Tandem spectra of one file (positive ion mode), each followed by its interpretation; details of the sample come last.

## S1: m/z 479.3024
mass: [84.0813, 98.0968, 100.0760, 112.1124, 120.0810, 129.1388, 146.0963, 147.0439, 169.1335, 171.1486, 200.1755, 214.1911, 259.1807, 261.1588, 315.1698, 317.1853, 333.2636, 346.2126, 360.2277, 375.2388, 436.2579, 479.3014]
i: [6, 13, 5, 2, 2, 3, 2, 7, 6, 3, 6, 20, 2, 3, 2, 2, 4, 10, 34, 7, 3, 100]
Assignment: Fragment formulas: 360.2277 C20H30N3O3+, 214.1911 C11H24N3O+, 98.0968 C6H12N+. C28H39N4O3+; most likely C28H38N4O3 as [M+H]+. No structure assigned. Retention time: 1.9 min.
Chance of each structure for C28H38N4O3 [M+H]+: O=C1CC(c2ccccc2)NCCCNCCCCN(C(=O)C=Cc2ccc(O)cc2)CCCN1 (in silico): 16%; O=C1CC(c2ccccc2)NCCCNCCCCN(C(=O)C=Cc2cccc(O)c2)CCCN1 (in silico): 3%; none of these: 81%

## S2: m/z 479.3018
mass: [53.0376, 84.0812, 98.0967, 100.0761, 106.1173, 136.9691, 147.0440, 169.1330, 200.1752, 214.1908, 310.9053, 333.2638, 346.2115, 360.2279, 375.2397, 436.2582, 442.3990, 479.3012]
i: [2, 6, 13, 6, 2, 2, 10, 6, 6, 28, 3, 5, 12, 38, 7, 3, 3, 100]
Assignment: C28H39N4O3+; most likely C28H38N4O3 as [M+H]+. No structure assigned. Retention time: 3.5 min.
Chance of each structure for C28H38N4O3 [M+H]+: O=C1CC(c2ccccc2)NCCCNCCCCN(C(=O)C=Cc2ccc(O)cc2)CCCN1 (in silico): 16%; O=C1CC(c2ccccc2)NCCCNCCCCN(C(=O)C=Cc2cccc(O)c2)CCCN1 (in silico): 3%; none of these: 81%

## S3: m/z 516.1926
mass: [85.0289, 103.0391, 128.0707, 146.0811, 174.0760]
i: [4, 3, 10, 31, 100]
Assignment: Ion formula probably C19H34NO15+. Retention time: 1.9 min.

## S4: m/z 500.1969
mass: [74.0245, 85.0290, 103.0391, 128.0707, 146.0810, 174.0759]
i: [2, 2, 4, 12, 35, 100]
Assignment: Formula only (level 4): ion C19H34NO14+; adduct uncertain. Retention time: 1.9 min.

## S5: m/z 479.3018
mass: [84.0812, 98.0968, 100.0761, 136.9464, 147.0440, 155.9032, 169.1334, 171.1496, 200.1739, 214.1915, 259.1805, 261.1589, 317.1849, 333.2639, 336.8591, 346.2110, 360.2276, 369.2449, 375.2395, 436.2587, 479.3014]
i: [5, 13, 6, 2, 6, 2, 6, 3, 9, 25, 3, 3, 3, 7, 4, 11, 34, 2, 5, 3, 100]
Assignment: C28H39N4O3+; most likely C28H38N4O3 as [M+H]+. No structure assigned. Retention time: 3.5 min.
Chance of each structure for C28H38N4O3 [M+H]+: O=C1CC(c2ccccc2)NCCCNCCCCN(C(=O)C=Cc2ccc(O)cc2)CCCN1 (in silico): 16%; O=C1CC(c2ccccc2)NCCCNCCCCN(C(=O)C=Cc2cccc(O)c2)CCCN1 (in silico): 3%; none of these: 81%

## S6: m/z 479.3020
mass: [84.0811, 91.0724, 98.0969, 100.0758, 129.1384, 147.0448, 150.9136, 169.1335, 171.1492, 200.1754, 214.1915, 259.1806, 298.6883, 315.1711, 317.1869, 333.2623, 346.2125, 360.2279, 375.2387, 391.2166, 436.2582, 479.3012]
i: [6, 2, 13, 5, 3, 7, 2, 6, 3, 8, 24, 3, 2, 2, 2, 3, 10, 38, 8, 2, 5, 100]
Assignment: C28H39N4O3+; most likely C28H38N4O3 as [M+H]+. No structure assigned. Retention time: 2.0 min.
Chance of each structure for C28H38N4O3 [M+H]+: O=C1CC(c2ccccc2)NCCCNCCCCN(C(=O)C=Cc2ccc(O)cc2)CCCN1 (in silico): 16%; O=C1CC(c2ccccc2)NCCCNCCCCN(C(=O)C=Cc2cccc(O)c2)CCCN1 (in silico): 3%; none of these: 81%

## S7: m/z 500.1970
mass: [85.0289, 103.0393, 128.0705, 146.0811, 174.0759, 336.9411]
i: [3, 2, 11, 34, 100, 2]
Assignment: Main product ions: 174.0759 C7H12NO4+, 146.0811 C6H12NO3+. Precursor ion composition C19H34NO14+; no structure assigned. Retention time: 1.9 min.

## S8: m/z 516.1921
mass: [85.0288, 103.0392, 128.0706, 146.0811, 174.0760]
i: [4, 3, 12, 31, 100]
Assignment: Ion formula probably C19H34NO15+. Retention time: 1.9 min.

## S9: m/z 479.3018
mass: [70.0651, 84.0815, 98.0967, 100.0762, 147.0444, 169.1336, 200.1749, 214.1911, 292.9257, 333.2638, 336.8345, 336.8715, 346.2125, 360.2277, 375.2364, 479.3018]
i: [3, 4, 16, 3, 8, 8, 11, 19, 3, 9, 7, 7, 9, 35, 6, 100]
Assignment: Fragment formulas: 360.2277 C20H30N3O3+, 214.1911 C11H24N3O+, 98.0967 C6H12N+. C28H39N4O3+; most likely C28H38N4O3 as [M+H]+. No structure assigned. Retention time: 3.5 min.
Chance of each structure for C28H38N4O3 [M+H]+: O=C1CC(c2ccccc2)NCCCNCCCCN(C(=O)C=Cc2ccc(O)cc2)CCCN1 (in silico): 16%; O=C1CC(c2ccccc2)NCCCNCCCCN(C(=O)C=Cc2cccc(O)c2)CCCN1 (in silico): 3%; none of these: 81%

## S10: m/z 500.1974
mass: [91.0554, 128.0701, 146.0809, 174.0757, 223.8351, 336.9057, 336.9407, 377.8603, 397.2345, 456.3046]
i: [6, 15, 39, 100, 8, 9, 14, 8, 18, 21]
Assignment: No confident match or formula. Retention time: 1.9 min.

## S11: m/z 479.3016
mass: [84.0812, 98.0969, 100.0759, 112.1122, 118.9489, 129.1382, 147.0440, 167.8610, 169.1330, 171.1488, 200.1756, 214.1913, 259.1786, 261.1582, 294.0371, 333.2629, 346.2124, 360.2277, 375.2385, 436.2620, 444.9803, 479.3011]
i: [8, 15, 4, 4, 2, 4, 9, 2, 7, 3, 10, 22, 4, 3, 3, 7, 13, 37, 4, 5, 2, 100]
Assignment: Peaks explained: 360.2277 C20H30N3O3+, 346.2124 C19H28N3O3+, 214.1913 C11H24N3O+, 200.1756 C10H22N3O+, 147.0440 C9H7O2+, 98.0969 C6H12N+. C28H39N4O3+; most likely C28H38N4O3 as [M+H]+. No structure assigned. Retention time: 3.5 min.
Chance of each structure for C28H38N4O3 [M+H]+: O=C1CC(c2ccccc2)NCCCNCCCCN(C(=O)C=Cc2ccc(O)cc2)CCCN1 (in silico): 16%; O=C1CC(c2ccccc2)NCCCNCCCCN(C(=O)C=Cc2cccc(O)c2)CCCN1 (in silico): 3%; none of these: 81%

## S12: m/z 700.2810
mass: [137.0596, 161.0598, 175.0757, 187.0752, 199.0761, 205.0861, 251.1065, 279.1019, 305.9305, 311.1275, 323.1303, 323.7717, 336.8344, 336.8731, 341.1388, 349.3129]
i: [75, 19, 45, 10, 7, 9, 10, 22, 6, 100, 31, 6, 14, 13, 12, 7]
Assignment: Ion formula C32H46NO16+; adduct and structure open. Retention time: 3.5 min.

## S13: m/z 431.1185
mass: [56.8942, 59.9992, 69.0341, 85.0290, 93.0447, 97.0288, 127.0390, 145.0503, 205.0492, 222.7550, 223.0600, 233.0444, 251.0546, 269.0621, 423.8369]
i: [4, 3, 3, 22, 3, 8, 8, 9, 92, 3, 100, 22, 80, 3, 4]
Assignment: Ion formula C18H23O12+; adduct and structure open. Retention time: 3.5 min.

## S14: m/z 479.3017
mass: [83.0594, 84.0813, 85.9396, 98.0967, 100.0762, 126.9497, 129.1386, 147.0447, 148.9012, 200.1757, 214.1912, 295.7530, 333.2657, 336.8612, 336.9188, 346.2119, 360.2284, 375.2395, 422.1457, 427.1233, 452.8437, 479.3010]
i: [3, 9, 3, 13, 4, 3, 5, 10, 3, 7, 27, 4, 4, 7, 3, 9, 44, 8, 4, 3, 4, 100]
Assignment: Assigned ions: 360.2284 C20H30N3O3+, 214.1912 C11H24N3O+. C28H39N4O3+; most likely C28H38N4O3 as [M+H]+. No structure assigned. Retention time: 3.5 min.
Chance of each structure for C28H38N4O3 [M+H]+: O=C1CC(c2ccccc2)NCCCNCCCCN(C(=O)C=Cc2ccc(O)cc2)CCCN1 (in silico): 16%; O=C1CC(c2ccccc2)NCCCNCCCCN(C(=O)C=Cc2cccc(O)c2)CCCN1 (in silico): 3%; none of these: 81%

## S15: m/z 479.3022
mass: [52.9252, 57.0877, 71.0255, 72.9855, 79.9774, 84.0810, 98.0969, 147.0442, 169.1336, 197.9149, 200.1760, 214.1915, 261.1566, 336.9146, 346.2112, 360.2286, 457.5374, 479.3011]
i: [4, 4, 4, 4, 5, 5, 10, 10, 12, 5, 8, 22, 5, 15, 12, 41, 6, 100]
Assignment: Assigned ions: 360.2286 C20H30N3O3+, 346.2112 C19H28N3O3+, 214.1915 C11H24N3O+, 169.1336 C9H17N2O+. C28H39N4O3+; most likely C28H38N4O3 as [M+H]+. No structure assigned. Retention time: 2.0 min.
Chance of each structure for C28H38N4O3 [M+H]+: O=C1CC(c2ccccc2)NCCCNCCCCN(C(=O)C=Cc2ccc(O)cc2)CCCN1 (in silico): 16%; O=C1CC(c2ccccc2)NCCCNCCCCN(C(=O)C=Cc2cccc(O)c2)CCCN1 (in silico): 3%; none of these: 81%

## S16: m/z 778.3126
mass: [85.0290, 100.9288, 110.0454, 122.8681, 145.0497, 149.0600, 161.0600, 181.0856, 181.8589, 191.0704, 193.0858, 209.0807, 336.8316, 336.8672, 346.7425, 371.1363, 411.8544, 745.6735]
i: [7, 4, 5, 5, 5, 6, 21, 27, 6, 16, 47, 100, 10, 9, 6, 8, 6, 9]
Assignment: C34H52NO19+; most likely C34H48O19 as [M+NH4]+. No structure assigned. Retention time: 3.6 min.

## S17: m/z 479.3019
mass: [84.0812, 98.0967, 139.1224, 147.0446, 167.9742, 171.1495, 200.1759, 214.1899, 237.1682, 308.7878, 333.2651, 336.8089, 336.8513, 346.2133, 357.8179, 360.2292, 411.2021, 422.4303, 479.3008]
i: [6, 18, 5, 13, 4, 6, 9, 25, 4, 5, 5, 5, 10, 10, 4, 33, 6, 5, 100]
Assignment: C28H39N4O3+; most likely C28H38N4O3 as [M+H]+. No structure assigned. Retention time: 3.5 min.
Chance of each structure for C28H38N4O3 [M+H]+: O=C1CC(c2ccccc2)NCCCNCCCCN(C(=O)C=Cc2ccc(O)cc2)CCCN1 (in silico): 16%; O=C1CC(c2ccccc2)NCCCNCCCCN(C(=O)C=Cc2cccc(O)c2)CCCN1 (in silico): 3%; none of these: 81%

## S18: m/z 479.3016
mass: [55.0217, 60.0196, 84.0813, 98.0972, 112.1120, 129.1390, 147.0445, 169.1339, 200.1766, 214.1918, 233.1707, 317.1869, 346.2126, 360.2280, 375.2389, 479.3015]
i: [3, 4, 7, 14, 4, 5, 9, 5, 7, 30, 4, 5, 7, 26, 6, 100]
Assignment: Fragments: 360.2280 C20H30N3O3+, 214.1918 C11H24N3O+. C28H39N4O3+; most likely C28H38N4O3 as [M+H]+. No structure assigned. Retention time: 3.4 min.
Chance of each structure for C28H38N4O3 [M+H]+: O=C1CC(c2ccccc2)NCCCNCCCCN(C(=O)C=Cc2ccc(O)cc2)CCCN1 (in silico): 16%; O=C1CC(c2ccccc2)NCCCNCCCCN(C(=O)C=Cc2cccc(O)c2)CCCN1 (in silico): 3%; none of these: 81%

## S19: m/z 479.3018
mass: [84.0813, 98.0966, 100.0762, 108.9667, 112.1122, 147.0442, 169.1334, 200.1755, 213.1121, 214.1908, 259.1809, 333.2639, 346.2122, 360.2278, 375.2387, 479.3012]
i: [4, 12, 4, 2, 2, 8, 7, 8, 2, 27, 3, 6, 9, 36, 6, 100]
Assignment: C28H39N4O3+; most likely C28H38N4O3 as [M+H]+. No structure assigned. Retention time: 3.5 min.
Chance of each structure for C28H38N4O3 [M+H]+: O=C1CC(c2ccccc2)NCCCNCCCCN(C(=O)C=Cc2ccc(O)cc2)CCCN1 (in silico): 16%; O=C1CC(c2ccccc2)NCCCNCCCCN(C(=O)C=Cc2cccc(O)c2)CCCN1 (in silico): 3%; none of these: 81%

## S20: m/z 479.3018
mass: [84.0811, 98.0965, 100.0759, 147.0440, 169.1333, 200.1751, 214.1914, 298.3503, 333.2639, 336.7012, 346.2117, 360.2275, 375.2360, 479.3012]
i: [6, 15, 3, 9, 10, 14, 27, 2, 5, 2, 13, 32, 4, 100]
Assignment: C28H39N4O3+; most likely C28H38N4O3 as [M+H]+. No structure assigned. Retention time: 3.5 min.
Chance of each structure for C28H38N4O3 [M+H]+: O=C1CC(c2ccccc2)NCCCNCCCCN(C(=O)C=Cc2ccc(O)cc2)CCCN1 (in silico): 16%; O=C1CC(c2ccccc2)NCCCNCCCCN(C(=O)C=Cc2cccc(O)c2)CCCN1 (in silico): 3%; none of these: 81%

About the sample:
Organism: Asplenium musifolium
Instrument: Orbitrap Fusion
Study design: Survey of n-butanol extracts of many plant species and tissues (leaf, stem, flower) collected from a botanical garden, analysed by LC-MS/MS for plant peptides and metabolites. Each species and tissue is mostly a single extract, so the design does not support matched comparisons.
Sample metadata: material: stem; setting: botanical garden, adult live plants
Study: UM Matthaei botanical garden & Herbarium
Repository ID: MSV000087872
